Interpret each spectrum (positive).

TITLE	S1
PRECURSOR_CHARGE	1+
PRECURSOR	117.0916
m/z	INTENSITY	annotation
75.043	7	C3H7O2+ loss of C3H6
83.046	10
87.043	8	C4H7O2+ loss of C2H6
89.060	36	C4H9O2+ loss of C2H4
93.056	3
99.079	6	C6H11O+ loss of H2O
105.053	2
117.091	100	precursor
$$$$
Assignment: Ion C6H13O2+, likely [M+H]+ of C6H12O2; structure open. Estimated probability 0.93. tR 195 s.
Ranked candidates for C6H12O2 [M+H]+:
- Ethyl isobutyrate, CCOC(=O)C(C)C (0.23)
- Methyl (R)-2-methylbutanoate, CCC(C)C(=O)OC (0.07)
- Methyl pentanoate, CCCCC(=O)OC (0.07)
- CCC(C)CC(=O)O (0.06)
- Butyl acetate, CCCCOC(C)=O (0.05)
- not listed (0.52)

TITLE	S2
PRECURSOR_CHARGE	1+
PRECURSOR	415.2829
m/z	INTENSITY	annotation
82.966	5
118.086	5
151.138	5
161.133	6	C12H17+
175.152	7
179.146	6
191.148	5
207.181	6
331.214	6
349.212	5
351.308	5
357.280	80	C24H37O2+ loss of H3NaO2
358.286	16
375.300	8
375.847	5
381.316	7
391.170	7
397.287	7
413.202	5
413.242	6
413.274	6
415.282	100	precursor
$$$$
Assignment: Ion formula C24H40NaO4+; adduct and structure open. Class: Steroids and steroid derivatives. Estimated probability 0.98. tR 293 s.
Ranked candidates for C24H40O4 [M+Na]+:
- Deoxycholic acid, CC(CCC(=O)O)C1CCC2C3CCC4CC(O)CCC4(C)C3CC(O)C12C (0.10)
- ChenoDeoxyCholic acid, CC(CCC(=O)O)C1CCC2C3C(O)CC4CC(O)CCC4(C)C3CCC12C (0.08)
- Hyodeoxycholic acid, CC(CCC(=O)O)C1CCC2C3CC(O)C4CC(O)CCC4(C)C3CCC12C (0.05)
- not listed (0.77)

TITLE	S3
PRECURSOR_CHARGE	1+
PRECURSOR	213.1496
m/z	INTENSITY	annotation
81.067	2
93.069	7	C7H9+ loss of C5H12O3
106.074	2
107.084	4
121.101	4	C9H13+ loss of C3H8O3
125.062	7
128.065	3
133.102	9	C10H13+ loss of C2H8O3
135.117	100	C10H15+ loss of C2H6O3
136.115	6
139.075	6	C8H11O2+ loss of C4H10O
140.011	3
149.134	9	C11H17+ loss of CH2O2 + H2O
151.107	3
159.123	3
162.012	3
173.048	2
177.129	12	C12H17O+ loss of 2 H2O
177.974	3
190.969	2
195.137	38	C12H19O2+ loss of H2O
196.142	11
$$$$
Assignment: Ion C12H21O3+, likely [M+H]+ of C12H20O3; structure open. Estimated probability 0.93. tR 149 s.
Ranked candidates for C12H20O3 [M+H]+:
- cucurbic acid, CCC=CCC1C(O)CCC1CC(=O)O (0.49)
- CCC=CCC1CCC(O)C1CC(=O)O (0.04)
- CCCCCC12OC(=O)CC1CCC2O (0.03)
- not listed (0.44)

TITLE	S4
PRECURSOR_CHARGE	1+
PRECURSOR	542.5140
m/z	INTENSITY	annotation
76.040	3
80.951	8
83.084	7
208.897	4
226.946	3
240.269	10	C16H34N+
252.269	20	C17H34N+
253.272	5
267.252	3
270.279	37	C17H36NO+
271.283	6
272.260	12	C16H34NO2+
312.252	3
336.928	5
506.493	11	C33H64NO2+ loss of 2 H2O
507.494	4
524.432	6
524.502	94	C33H66NO3+ loss of H2O
525.511	36
526.509	12
540.535	3
542.513	100	precursor
$$$$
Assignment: Ion C33H68NO4+, likely [M+H]+ of C33H67NO4; structure open. Class: Sphingolipids. Estimated probability 0.96. tR 557 s.

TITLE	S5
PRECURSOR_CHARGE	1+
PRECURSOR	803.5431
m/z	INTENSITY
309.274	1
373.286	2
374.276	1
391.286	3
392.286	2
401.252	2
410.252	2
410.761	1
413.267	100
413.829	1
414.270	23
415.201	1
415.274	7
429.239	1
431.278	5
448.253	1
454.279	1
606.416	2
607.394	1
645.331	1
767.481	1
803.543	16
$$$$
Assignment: Ion formula C48H76NaO8+; adduct and structure open. Class: Steroids and steroid derivatives. Estimated probability 1.00. tR 297 s.

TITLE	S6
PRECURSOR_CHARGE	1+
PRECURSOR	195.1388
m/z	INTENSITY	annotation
79.044	6
91.052	11
93.069	14	C7H9+ loss of C5H10O2
95.036	6
97.065	20	C6H9O+ loss of C6H10O
107.085	9	C8H11+ loss of C4H8O2
108.077	6
125.059	13	C7H9O2+ loss of C5H10
131.153	8
132.088	6
135.045	30
135.117	100	C10H15+ loss of C2H4O2
136.119	12
139.077	8
149.131	24
155.033	6
168.993	8
175.073	6
176.044	5
177.129	16
191.005	6
195.138	43	precursor
$$$$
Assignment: Ion formula C12H19O2+; adduct and structure open. Estimated probability 0.99. tR 149 s.

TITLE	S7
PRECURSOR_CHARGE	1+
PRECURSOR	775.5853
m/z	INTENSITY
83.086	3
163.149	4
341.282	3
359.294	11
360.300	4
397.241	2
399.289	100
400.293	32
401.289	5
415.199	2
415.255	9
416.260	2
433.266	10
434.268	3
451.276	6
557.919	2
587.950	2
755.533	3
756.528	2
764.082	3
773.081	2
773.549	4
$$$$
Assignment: Ion formula C48H80NaO6+; adduct and structure open. Class: Steroids and steroid derivatives. Estimated probability 1.00. tR 369 s.

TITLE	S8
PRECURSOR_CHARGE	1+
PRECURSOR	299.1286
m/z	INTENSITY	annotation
83.086	8	C6H11+
84.953	9
107.049	12	C7H7O+ loss of C11H12O3
127.037	10
130.885	10
133.065	17	C9H9O+ loss of C9H10O3
145.065	17	C10H9O+ loss of C8H10O3
161.063	12
187.051	11
187.076	25	C12H11O2+ loss of C6H8O2
205.085	9	C12H13O3+ loss of C6H6O
207.086	9
221.090	12
223.948	9
244.094	10
249.076	12
263.110	15
265.127	9
270.044	9
275.168	9
281.116	100	C18H17O3+ loss of H2O
282.120	9
$$$$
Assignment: Ion formula C18H19O4+; adduct and structure open. Estimated probability 1.00. tR 179 s.
Ranked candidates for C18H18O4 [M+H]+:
- Enterolactone, O=C1OCC(Cc2cccc(O)c2)C1Cc1cccc(O)c1 (0.26)
- 5',5''-Didemethoxypinoresinol, Oc1ccc(C2OCC3C(c4ccc(O)cc4)OCC23)cc1 (0.03)
- 3,3-bis[(3-hydroxyphenyl)methyl]oxolan-2-one, O=C1OCCC1(Cc1cccc(O)c1)Cc1cccc(O)c1 (0.03)
- not listed (0.68)

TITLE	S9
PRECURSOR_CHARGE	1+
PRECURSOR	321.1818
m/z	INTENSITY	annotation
83.085	21	C6H11+
108.082	31	C7H10N+
126.091	22	C7H12NO+ loss of C10H13NO3
127.094	5
136.077	35	C8H10NO+ loss of C9H15NO3
148.078	4
150.092	49	C9H12NO+ loss of C8H13NO3
151.095	6
154.088	4
168.103	97	C9H14NO2+ loss of C8H11NO2
169.100	9	C13H13+ loss of C4H12N2O4
178.086	44	C10H12NO2+ loss of C7H13NO2
196.097	42	C10H14NO3+ loss of C7H11NO
197.099	6
233.165	6	C14H21N2O+ loss of C3H4O3
261.165	12
275.178	31
293.187	38	C16H25N2O3+ loss of CO
294.191	5
303.171	91	C17H23N2O3+ loss of H2O
304.175	14
321.181	100	precursor
$$$$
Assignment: Ion formula C17H25N2O4+; adduct and structure open. Estimated probability 1.00. tR 200 s.

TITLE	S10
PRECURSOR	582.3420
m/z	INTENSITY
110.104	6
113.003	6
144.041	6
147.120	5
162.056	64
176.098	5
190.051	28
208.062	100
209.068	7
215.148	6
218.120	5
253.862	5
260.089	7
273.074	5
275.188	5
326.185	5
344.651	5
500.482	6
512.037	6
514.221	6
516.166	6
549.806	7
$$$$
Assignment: Unknown. tR 343 s.

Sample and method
Sample origin: Homo sapiens
Acquired on: impact
Time: day 6
Extract: ethanol-water (9:1)
Material: feces
Method: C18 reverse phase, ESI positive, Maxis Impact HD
Clinical group: healthy
Study: Malawi Legume Study
Keywords: Stool, metabolomics
Repository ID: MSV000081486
